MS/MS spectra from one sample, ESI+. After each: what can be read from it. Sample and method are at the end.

Spectrum(Id="F1", PrecursorMz=182.1903, PrecursorCharge="1+", peakList={55.0541: (17.5, "C4H7+"), 67.0541: (2.5, "C5H7+"), 79.0540: (1.5, "C6H7+"), 81.0696: (1.9, "C6H9+"), 83.0852: (29.2, "C6H11+"), 91.0540: 1.6, 93.0697: (1.8, "C7H9+"), 94.0649: 6.3, 95.0488: 1.3, 100.1118: (22.1, "C6H14N+"), 108.0442: 2.5, 108.0805: 2.4, 109.0282: 2.7, 109.1009: (1.2, "C8H13+"), 113.9635: 3.3, 122.0599: 14.7, 122.0680: 1.9, 125.0596: 1.7, 136.0756: 6.6, 136.0836: 1.6, 138.0913: 1.7, 140.0705: 3.3, 150.0548: 5.3, 151.0388: 7.6, 154.0861: 2.3, 164.0706: 2.6, 164.1069: 3.2, 182.1902: (100.0, "C12H24N+ (precursor)")})
Interpretation: The ion is C12H24N+. (p = 1.00). Eluted at 4.1 min.

Spectrum(Id="F2", PrecursorMz=453.3439, PrecursorCharge="1+", peakList={100.1119: (8.8, "C6H14N+"), 111.0439: 0.9, 128.0707: 0.9, 182.1539: (2.1, "C11H20NO+"), 209.1647: (12.3, "C12H21N2O+"), 210.1487: (12.5, "C12H20NO2+"), 226.1911: (4.1, "C12H24N3O+"), 227.1753: (1.3, "C12H23N2O2+"), 228.1597: (1.3, "C12H22NO3+"), 326.2799: (4.0, "C18H36N3O2+"), 336.2280: (5.3, "C18H30N3O3+"), 375.1093: 1.0, 389.1238: 1.0, 417.1196: 0.9, 417.1532: 0.8, 417.3216: 1.0, 418.1513: 0.8, 419.1341: 1.4, 421.1163: 1.1, 421.1607: 1.7, 422.1448: 1.0, 435.1333: 1.9, 435.1735: 2.6, 435.3326: (24.5, "C24H43N4O3+"), 436.1280: 1.0, 436.1609: 1.8, 437.1458: 0.9, 453.3430: (100.0, "C24H45N4O4+ (precursor)")})
Interpretation: The ion is C24H45N4O4+. Likely class: Lactams. (p = 1.00). Eluted at 4.1 min.

Spectrum(Id="F3", PrecursorMz=358.1500, PrecursorCharge="1+", peakList={109.0646: (20.7, "C7H9O+"), 113.0594: (57.7, "C6H9O2+"), 189.0906: (16.3, "C12H13O2+"), 217.0859: (22.6, "C13H13O3+"), 219.1012: (19.9, "C13H15O3+"), 231.1015: (17.0, "C14H15O3+"), 235.0962: (27.4, "C13H15O4+"), 245.0806: (24.7, "C14H13O4+"), 249.1116: (23.4, "C14H17O4+"), 259.0963: (17.0, "C15H15O4+"), 259.1324: 16.4, 263.0915: (36.5, "C14H15O5+"), 277.1069: (45.5, "C15H17O5+"), 277.1436: 21.3, 280.1181: (19.9, "C14H18NO5+"), 281.1014: (23.0, "C14H17O6+"), 295.1172: (49.7, "C15H19O6+"), 298.1281: (17.8, "C14H20NO6+"), 305.1016: (44.4, "C16H17O6+"), 305.1384: 23.3, 308.1124: (18.9, "C15H18NO6+"), 309.0963: (26.6, "C15H17O7+"), 323.1123: (100.0, "C16H19O7+"), 323.1486: 41.1, 326.1230: (47.6, "C15H20NO7+"), 340.1376: (20.9, "C16H22NO7+"), 341.1230: (71.4, "C16H21O8+"), 358.1457: (60.7, "C16H24NO8+ (precursor)")})
Interpretation: The ion is C16H24NO8+. (p = 1.00). Eluted at 4.2 min.

Spectrum(Id="F4", PrecursorMz=179.0638, PrecursorCharge="1+", peakList={67.0541: (1.5, "C5H7+"), 79.0540: (3.8, "C6H7+"), 81.0696: (1.7, "C6H9+"), 91.0540: (7.4, "C7H7+"), 93.0697: (1.5, "C7H9+"), 95.0489: 2.4, 95.0853: 1.8, 105.0697: (9.2, "C8H9+"), 107.0854: (2.4, "C8H11+"), 109.0646: 2.9, 119.0489: 3.5, 119.0853: (8.1, "C9H11+"), 121.0646: 1.3, 123.0439: 1.4, 123.0802: 2.0, 133.0647: 4.5, 133.1010: 6.0, 135.0136: (2.4, "C7H5NS+•"), 135.0803: 1.3, 136.0214: (12.6, "C7H6NS+"), 137.0596: 2.8, 137.0959: 2.3, 147.0439: 1.3, 151.0753: 3.7, 161.0595: 2.3, 161.0960: 2.5, 164.0401: (19.7, "C8H8N2S+•"), 179.0636: (100.0, "C9H11N2S+ (precursor)")})
Interpretation: Likely formula C9H10N2S ([M+H]+, ion C9H11N2S+). (p = 0.90). Eluted at 4.2 min.
Structure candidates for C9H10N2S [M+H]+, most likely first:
  N,N-dimethyl-1,3-benzothiazol-2-amine, CN(C)c1nc2ccccc2s1, p=27%
  other, p=73%

Spectrum(Id="F5", PrecursorMz=335.1604, PrecursorCharge="1+", peakList={145.1011: (8.3, "C11H13+"), 157.1011: (8.4, "C12H13+"), 173.0960: (14.6, "C12H13O+"), 187.0753: (10.5, "C12H11O2+"), 187.1117: (8.9, "C13H15O+"), 201.0909: (13.3, "C13H13O2+"), 203.1067: (8.5, "C13H15O2+"), 215.0702: (11.9, "C13H11O3+"), 215.1067: (14.0, "C14H15O2+"), 216.1019: (9.4, "C13H14NO2+"), 229.0859: (14.8, "C14H13O3+"), 229.1224: (10.7, "C15H17O2+"), 233.1284: (100.0, "C13H17N2O2+"), 243.1015: (12.4, "C15H15O3+"), 247.0963: (8.8, "C14H15O4+"), 257.0806: (10.2, "C15H13O4+"), 261.1119: (10.2, "C15H17O4+"), 271.1328: 9.8, 275.0914: (14.1, "C15H15O5+"), 275.1396: 16.8, 276.1230: (9.3, "C15H18NO4+"), 289.1071: (13.5, "C16H17O5+"), 289.1435: 8.3, 293.1497: (45.9, "C15H21N2O4+"), 303.1341: (29.5, "C16H19N2O4+"), 317.1020: 13.6, 317.1512: 10.2, 335.1606: (87.2, "C17H23N2O5+ (precursor)")})
Interpretation: Ion formula probably C17H23N2O5+. (p = 0.88). Eluted at 4.2 min.

Spectrum(Id="F6", PrecursorMz=317.0804, PrecursorCharge="1+", peakList={112.0213: (13.4, "C5H6NS+"), 116.0163: 2.3, 140.0163: (53.5, "C6H6NOS+"), 142.0497: 3.3, 172.0425: (43.6, "C7H10NO2S+"), 185.0959: 2.1, 197.0378: 3.6, 200.0374: (100.0, "C8H10NO3S+"), 211.0753: 2.0, 211.1115: 2.5, 215.1066: 2.5, 225.0327: (4.3, "C9H9N2O3S+"), 228.0323: (18.5, "C9H10NO4S+"), 229.0639: 2.8, 229.0859: 2.9, 229.1221: 2.2, 243.1013: 2.5, 257.0590: (46.6, "C10H13N2O4S+"), 257.1171: 2.9, 271.0962: 2.5, 271.1327: 3.1, 285.0540: (7.6, "C11H13N2O5S+"), 299.1279: 2.2, 317.0799: (4.5, "C12H17N2O6S+ (precursor)")})
Interpretation: Likely formula C12H16N2O6S ([M+H]+, ion C12H17N2O6S+). Likely class: Carboxylic acids and derivatives. (p = 0.97). Eluted at 4.2 min.
Structure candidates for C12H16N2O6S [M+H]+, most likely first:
  COC(=O)CNC(=O)C1CSC2(C(=O)OC)CCC(=O)N12 (in silico), p=11%
  other, p=89%

Spectrum(Id="F7", PrecursorMz=344.2433, PrecursorCharge="1+", peakList={62.0598: (4.7, "C2H8NO+"), 81.0695: (4.5, "C6H9+"), 84.0804: 2.7, 101.0230: (4.9, "C4H5O3+"), 102.0910: (100.0, "C5H12NO+"), 119.0335: 2.5, 123.1165: (18.8, "C9H15+"), 128.1067: (4.5, "C7H14NO+"), 184.1692: 3.1, 344.2428: (61.3, "C18H34NO5+ (precursor)")})
Interpretation: Likely formula C18H33NO5 ([M+H]+, ion C18H34NO5+). Likely class: Fatty Acyls. (p = 0.98). Eluted at 4.3 min.
Structure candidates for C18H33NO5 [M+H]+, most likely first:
  CCCOC(=O)CCC(=O)OC1CC(C)(C)N(CCO)C(C)(C)C1 (in silico), p=7%
  CC(C)OC(=O)CCC(=O)OC1CC(C)(C)N(CCO)C(C)(C)C1 (in silico), p=4%
  other, p=89%

Spectrum(Id="F8", PrecursorMz=484.1816, PrecursorCharge="1+", peakList={339.1230: (17.2, "C20H19O5+"), 343.1175: (17.3, "C19H19O6+"), 357.1335: (18.9, "C20H21O6+"), 371.1128: (16.7, "C20H19O7+"), 375.1436: (16.7, "C20H23O7+"), 385.1283: (26.2, "C21H21O7+"), 389.1233: (24.6, "C20H21O8+"), 403.1032: 20.5, 403.1388: (45.1, "C21H23O8+"), 403.1745: 20.1, 407.1348: 17.2, 413.1593: 19.6, 417.1181: (24.6, "C21H21O9+"), 421.1129: (16.4, "C20H21O10+"), 421.1494: (40.5, "C21H25O9+"), 431.0979: 22.7, 431.1337: (57.1, "C22H23O9+"), 431.1701: 35.8, 434.1436: (20.0, "C21H24NO9+"), 435.1301: 18.7, 449.1078: 28.6, 449.1444: (100.0, "C22H25O10+"), 449.1803: 34.9, 452.1565: 22.0, 466.1693: (33.9, "C22H28NO10+"), 467.1555: 49.4, 467.1922: 19.3, 484.1796: (62.4, "C22H30NO11+ (precursor)")})
Interpretation: The ion is C22H30NO11+. (p = 0.97). Eluted at 4.3 min.

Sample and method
MS platform: Orbitrap Fusion Lumos
Study design: Interlaboratory comparison of LC-MS analysis of marine dissolved organic matter and algal (Synechococcus) extracts. Samples are algal extract (A), marine DOM matrix (M) and mixtures of the two at different ratios, run in replicates alongside blanks and a QC mix.
This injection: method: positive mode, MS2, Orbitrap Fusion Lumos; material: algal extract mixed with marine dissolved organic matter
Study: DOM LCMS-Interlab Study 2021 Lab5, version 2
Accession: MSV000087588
